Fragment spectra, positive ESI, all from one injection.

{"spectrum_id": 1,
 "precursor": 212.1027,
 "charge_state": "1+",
 "ions": {"58.041": 2.1, "70.065": [2.4, "C4H8N+"], "164.082": [3.9, "C8H10N3O+"], "166.097": [2.5, "C8H12N3O+"], "192.910": 2.7, "194.092": [35.5, "C9H12N3O2+"], "212.103": [100.0, "C9H14N3O3+ (precursor)"]}}
Interpretation: Ion C9H14N3O3+, likely [M+H]+ of C9H13N3O3; structure open. Estimated probability 0.88. It comes off at 10.0 min.

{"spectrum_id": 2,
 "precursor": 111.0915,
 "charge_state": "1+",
 "ions": {"55.055": [0.9, "C4H7+"], "68.050": [1.0, "C4H6N+"], "69.045": [1.7, "C3H5N2+"], "70.065": [15.2, "C4H8N+"], "83.049": 1.3, "83.060": [1.5, "C4H7N2+"], "88.004": 6.9, "91.119": 0.8, "93.045": 1.0, "97.009": 8.1, "98.007": 1.8, "111.092": [100.0, "C6H11N2+ (precursor)"]}}
Interpretation: Composition C6H11N2+; not identified further. Estimated probability 1.00. It comes off at 10.2 min.

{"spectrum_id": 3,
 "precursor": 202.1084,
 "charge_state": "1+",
 "ions": {"161.082": [100.0, "C8H9N4+"], "179.093": 6.9, "202.110": [10.5, "C10H12N5+ (precursor)"]}}
Interpretation: Composition C10H12N5+; not identified further. Estimated probability 0.99. It comes off at 10.2 min.

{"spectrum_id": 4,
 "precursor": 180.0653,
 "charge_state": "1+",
 "ions": {"95.049": 2.5, "105.033": [100.0, "C7H5O+"], "116.972": 15.0, "137.082": 2.2, "138.102": 2.9, "139.988": 4.0}}
Interpretation: Composition C9H10NO3+; not identified further. Class: Benzene and substituted derivatives. Estimated probability 1.00. It comes off at 10.3 min.

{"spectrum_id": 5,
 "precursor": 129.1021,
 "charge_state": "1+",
 "ions": {"56.050": [14.9, "C3H6N+"], "57.070": 3.3, "59.061": [7.1, "C2H7N2+"], "70.065": [47.8, "C4H8N+"], "74.097": [7.1, "C4H12N+"], "74.891": 2.6, "78.109": 3.1, "84.044": [6.1, "C4H6NO+"], "84.081": [27.2, "C5H10N+"], "85.065": 3.7, "87.092": [100.0, "C4H11N2+"], "88.076": [23.0, "C4H10NO+"], "111.091": [4.6, "C6H11N2+"], "112.076": [15.8, "C6H10NO+"], "129.102": [5.7, "C6H13N2O+ (precursor)"]}}
Interpretation: Ion C6H13N2O+, likely [M+H]+ of C6H12N2O; structure open. Estimated probability 0.90. It comes off at 10.7 min.

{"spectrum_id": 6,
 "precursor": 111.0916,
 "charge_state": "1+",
 "ions": {"55.055": [3.7, "C4H7+"], "56.050": [0.8, "C3H6N+"], "68.050": [1.3, "C4H6N+"], "69.045": [4.2, "C3H5N2+"], "70.065": [19.5, "C4H8N+"], "81.064": 1.0, "83.049": 3.7, "83.061": [1.4, "C4H7N2+"], "88.004": 2.0, "94.065": [1.1, "C6H8N+"], "97.010": 3.7, "111.092": [100.0, "C6H11N2+ (precursor)"]}}
Interpretation: Composition C6H11N2+; not identified further. Estimated probability 1.00. It comes off at 10.7 min.

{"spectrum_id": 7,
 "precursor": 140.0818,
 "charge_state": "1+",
 "ions": {"57.045": [12.1, "C2H5N2+"], "57.935": 6.2, "58.029": [5.9, "C2H4NO+"], "59.061": [8.5, "C2H7N2+"], "70.066": [9.6, "C4H8N+"], "71.061": [5.7, "C3H7N2+"], "87.112": 5.7, "95.060": [37.4, "C5H7N2+"], "97.076": [7.3, "C5H9N2+"], "98.071": [100.0, "C4H8N3+"], "99.055": [37.9, "C4H7N2O+"], "99.092": 23.5, "116.972": 34.9, "121.040": 9.4, "122.071": [50.1, "C6H8N3+"], "140.082": [92.1, "C6H10N3O+ (precursor)"]}}
Interpretation: Composition C6H10N3O+; not identified further. Estimated probability 1.00. It comes off at 10.9 min.

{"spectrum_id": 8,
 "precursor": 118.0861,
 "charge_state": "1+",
 "ions": {"53.042": 5.8, "56.050": [13.0, "C3H6N+"], "58.066": [7.7, "C3H8N+"], "72.081": [100.0, "C4H10N+"], "76.040": [10.6, "C2H6NO2+"], "79.888": 6.3, "85.040": 16.7, "100.076": [7.1, "C5H10NO+"], "118.086": [63.8, "C5H12NO2+ (precursor)"]}}
Interpretation: Composition C5H12NO2+; not identified further. Estimated probability 0.99. It comes off at 10.9 min.

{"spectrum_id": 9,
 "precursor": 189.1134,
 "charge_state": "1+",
 "ions": {"73.881": 7.8, "82.029": 5.8, "84.929": 5.8, "99.919": 5.6, "107.060": [100.0, "C6H7N2+"], "148.087": [78.2, "C8H10N3+"], "149.082": [7.9, "C7H9N4+"], "172.087": [9.1, "C10H10N3+"], "189.115": [42.7, "C10H13N4+ (precursor)"]}}
Interpretation: Composition C10H13N4+; not identified further. Estimated probability 0.99. It comes off at 11.0 min.

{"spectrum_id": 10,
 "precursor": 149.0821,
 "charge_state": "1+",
 "ions": {"66.034": 2.9, "67.029": [100.0, "C3H3N2+"], "68.050": 2.9, "86.060": 3.4, "91.054": 2.9, "96.091": 2.2, "102.124": 2.2, "105.070": 6.1, "107.060": [22.1, "C6H7N2+"], "108.068": [15.1, "C6H8N2+•"], "109.076": [18.3, "C6H9N2+"], "110.084": 5.5, "127.943": 2.2, "132.027": 2.6, "133.076": 5.3, "149.082": [13.5, "C7H9N4+ (precursor)"]}}
Interpretation: Composition C7H9N4+; not identified further. Estimated probability 1.00. It comes off at 11.0 min.

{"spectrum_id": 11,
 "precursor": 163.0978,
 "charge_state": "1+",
 "ions": {"54.034": [48.7, "C3H4N+"], "81.045": [27.8, "C4H5N2+"], "82.053": 10.9, "91.054": 51.4, "105.033": 10.8, "106.908": 6.8, "119.085": 14.0, "122.071": [100.0, "C6H8N3+"], "136.087": [17.1, "C7H10N3+"], "140.082": 15.7, "147.092": 14.1, "163.097": [78.5, "C8H11N4+ (precursor)"]}}
Interpretation: Composition C8H11N4+; not identified further. Estimated probability 1.00. It comes off at 11.1 min.

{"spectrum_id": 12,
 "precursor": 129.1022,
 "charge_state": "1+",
 "ions": {"56.050": [19.6, "C3H6N+"], "57.070": 3.1, "59.061": [10.7, "C2H7N2+"], "60.045": 2.6, "68.037": 2.3, "70.065": [41.0, "C4H8N+"], "74.097": [4.4, "C4H12N+"], "83.060": 3.0, "84.044": [42.4, "C4H6NO+"], "84.081": [29.7, "C5H10N+"], "85.065": [4.3, "C5H9O+"], "86.060": 2.7, "87.092": [100.0, "C4H11N2+"], "88.076": [20.9, "C4H10NO+"], "111.092": [18.2, "C6H11N2+"], "112.008": 2.4, "112.076": [17.3, "C6H10NO+"], "129.102": [18.0, "C6H13N2O+ (precursor)"]}}
Interpretation: Ion C6H13N2O+, likely [M+H]+ of C6H12N2O; structure open. Estimated probability 0.90. It comes off at 11.3 min.

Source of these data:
Organism or sample type: Homo sapiens
Mass spectrometer: Q Exactive
Method: C18 RP-UHPLC, positive mode, Q Exactive
Material: urine
Title: IIN - Seed Urine Data
